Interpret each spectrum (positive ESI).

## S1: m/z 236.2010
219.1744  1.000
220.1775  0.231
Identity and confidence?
The ion is C15H26NO+. Retention time: 3.2 min.
Peaks:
  219.1744 C15H23O+ (NH3 lost)

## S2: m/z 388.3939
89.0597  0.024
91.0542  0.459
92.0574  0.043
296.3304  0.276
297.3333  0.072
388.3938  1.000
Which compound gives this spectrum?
[M]+ of C27H50N: N-Benzyldimethylstearyl ammonium, CCCCCCCCCCCCCCCCCC[N+](C)(C)Cc1ccccc1, or an isomer much like it. Class: Benzene and substituted derivatives. Retention time: 3.4 min.
Peaks:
  91.0542 C7H7+
  296.3304 C20H42N+ (C7H8 lost)
  388.3938 C27H50N+ precursor
Possible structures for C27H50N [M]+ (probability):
  N-Benzyldimethylstearyl ammonium, CCCCCCCCCCCCCCCCCC[N+](C)(C)Cc1ccccc1 (96%)
  something else (4%)

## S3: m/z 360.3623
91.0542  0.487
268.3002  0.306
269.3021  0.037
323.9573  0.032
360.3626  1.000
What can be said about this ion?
[M]+ of C25H46N: Cetalkonium, CCCCCCCCCCCCCCCC[N+](C)(C)Cc1ccccc1, or an isomer much like it. Class: Benzene and substituted derivatives. Retention time: 3.4 min.
Peaks:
  91.0542 C7H7+
  268.3002 C18H38N+ (C7H8 lost)
  360.3626 C25H46N+ precursor
Possible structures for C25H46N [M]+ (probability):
  Cetalkonium, CCCCCCCCCCCCCCCC[N+](C)(C)Cc1ccccc1 (96%)
  something else (4%)

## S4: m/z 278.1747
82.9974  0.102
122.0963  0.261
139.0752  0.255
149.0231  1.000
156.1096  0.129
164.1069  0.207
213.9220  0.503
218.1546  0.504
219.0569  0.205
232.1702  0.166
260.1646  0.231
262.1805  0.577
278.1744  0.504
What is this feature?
Best ion formula, uncertain: C16H24NO3+. Retention time: 3.5 min.
Peaks:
  122.0963 C8H12N+
  139.0752 C8H11O2+
  149.0231 C8H5O3+
  164.1069 C10H14NO+
  218.1546 C14H20NO+ (C2H4O2 lost)
  232.1702 C15H22NO+ (CH2O2 lost)
  260.1646 C16H22NO2+ (H2O lost)
  278.1744 C16H24NO3+ precursor

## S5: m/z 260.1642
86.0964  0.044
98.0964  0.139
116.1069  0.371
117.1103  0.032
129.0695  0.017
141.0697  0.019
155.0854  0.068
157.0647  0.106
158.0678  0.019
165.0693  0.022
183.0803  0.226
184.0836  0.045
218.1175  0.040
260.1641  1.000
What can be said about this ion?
C16H22NO2+; most likely C16H21NO2 as [M+H]+. No structure assigned. Class: Naphthalenes. Retention time: 3.6 min.
Peaks:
  86.0964 C5H12N+
  98.0964 C6H12N+
  116.1069 C6H14NO+
  129.0695 C10H9+
  141.0697 C11H9+
  155.0854 C12H11+
  157.0647 C11H9O+
  165.0693 C13H9+ (C3H13NO2 lost)
  183.0803 C13H11O+ (C3H11NO lost)
  218.1175 C13H16NO2+ (C3H6 lost)
  260.1641 C16H22NO2+ precursor

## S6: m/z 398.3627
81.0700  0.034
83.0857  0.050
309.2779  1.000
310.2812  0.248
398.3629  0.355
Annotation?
The ion is C24H48NO3+. Class: Fatty Acyls. Retention time: 3.6 min.
Peaks:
  83.0857 C6H11+
  309.2779 C20H37O2+ (C4H11NO lost)
  398.3629 C24H48NO3+ precursor
Possible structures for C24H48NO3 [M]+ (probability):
  CCCCCCCCC=CCCCCCCCC(=O)OCC[N+](C)(C)CCO (46%)
  something else (54%)

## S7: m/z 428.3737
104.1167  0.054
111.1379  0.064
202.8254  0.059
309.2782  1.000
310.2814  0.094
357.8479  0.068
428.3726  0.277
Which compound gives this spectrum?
The ion is C25H50NO4+. Retention time: 3.6 min.
Peaks:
  309.2782 C20H37O2+
  428.3726 C25H50NO4+ precursor

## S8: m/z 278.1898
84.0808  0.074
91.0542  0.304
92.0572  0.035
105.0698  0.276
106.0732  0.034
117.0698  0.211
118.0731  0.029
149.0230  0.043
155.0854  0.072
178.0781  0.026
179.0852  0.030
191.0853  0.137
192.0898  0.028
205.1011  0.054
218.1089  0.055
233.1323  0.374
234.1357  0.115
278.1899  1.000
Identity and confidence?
The ion is C20H24N+. Class: Dibenzocycloheptenes. Retention time: 3.7 min.
Peaks:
  84.0808 C5H10N+
  91.0542 C7H7+
  105.0698 C8H9+
  117.0698 C9H9+
  155.0854 C12H11+
  179.0852 C14H11+ (C6H13N lost)
  191.0853 C15H11+ (C5H13N lost)
  205.1011 C16H13+ (C4H11N lost)
  218.1089 C17H14+•
  233.1323 C18H17+ (C2H7N lost)
  278.1899 C20H24N+ precursor

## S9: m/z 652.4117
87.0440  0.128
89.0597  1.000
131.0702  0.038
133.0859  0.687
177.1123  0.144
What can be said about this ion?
Tentative: HO-PEG14-OH (C28H58O15, [M+NH4]+), C(COCCO)OCCOCCOCCOCCOCCOCCOCCOCCOCCOCCOCCOCCO, or a close isomer. Retention time: 4.0 min.
Peaks:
  87.0440 C4H7O2+
  89.0597 C4H9O2+
  131.0702 C6H11O3+
  133.0859 C6H13O3+
  177.1123 C8H17O4+

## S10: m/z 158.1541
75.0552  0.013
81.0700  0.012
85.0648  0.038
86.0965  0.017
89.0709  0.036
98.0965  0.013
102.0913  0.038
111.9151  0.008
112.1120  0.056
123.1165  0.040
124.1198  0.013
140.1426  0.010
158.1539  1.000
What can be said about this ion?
C9H20NO+; most likely C9H19NO as [M+H]+. No structure assigned. Retention time: 4.1 min.
Peaks:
  81.0700 C6H9+ (C3H11NO lost)
  85.0648 C5H9O+ (C4H11N lost)
  86.0965 C5H12N+ (C4H8O lost)
  98.0965 C6H12N+ (C3H8O lost)
  102.0913 C5H12NO+ (C4H8 lost)
  112.1120 C7H14N+ (C2H6O lost)
  123.1165 C9H15+ (H2O + NH3 lost)
  140.1426 C9H18N+ (H2O lost)
  158.1539 C9H20NO+ precursor
Possible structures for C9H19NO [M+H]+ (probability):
  2,2,6,6-Tetramethyl-4-piperidinol, CC1(C)CC(O)CC(C)(C)N1 (17%)
  something else (83%)

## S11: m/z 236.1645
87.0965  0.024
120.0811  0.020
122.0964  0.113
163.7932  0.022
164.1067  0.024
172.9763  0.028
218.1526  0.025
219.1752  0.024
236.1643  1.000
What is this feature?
The ion is C14H22NO2+. Retention time: 4.3 min.
Peaks:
  120.0811 C8H10N+
  122.0964 C8H12N+
  164.1067 C10H14NO+ (C4H8O lost)
  236.1643 C14H22NO2+ precursor

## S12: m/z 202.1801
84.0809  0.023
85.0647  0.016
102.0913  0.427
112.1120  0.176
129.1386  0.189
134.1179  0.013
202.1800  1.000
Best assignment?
The ion is C11H24NO2+. Retention time: 4.3 min.
Peaks:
  84.0809 C5H10N+
  102.0913 C5H12NO+
  112.1120 C7H14N+ (C4H10O2 lost)
  202.1800 C11H24NO2+ precursor
Possible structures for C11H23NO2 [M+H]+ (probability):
  4-Hydroxy-1-(2-hydroxyethyl)-2,2,6,6-tetramethylpiperidine, CC1(C)CC(O)CC(C)(C)N1CCO (31%)
  something else (69%)

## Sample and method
Instrument: Q Exactive
Run details: run type: pooled QC; method: HILIC positive DDA Q Exactive
Title: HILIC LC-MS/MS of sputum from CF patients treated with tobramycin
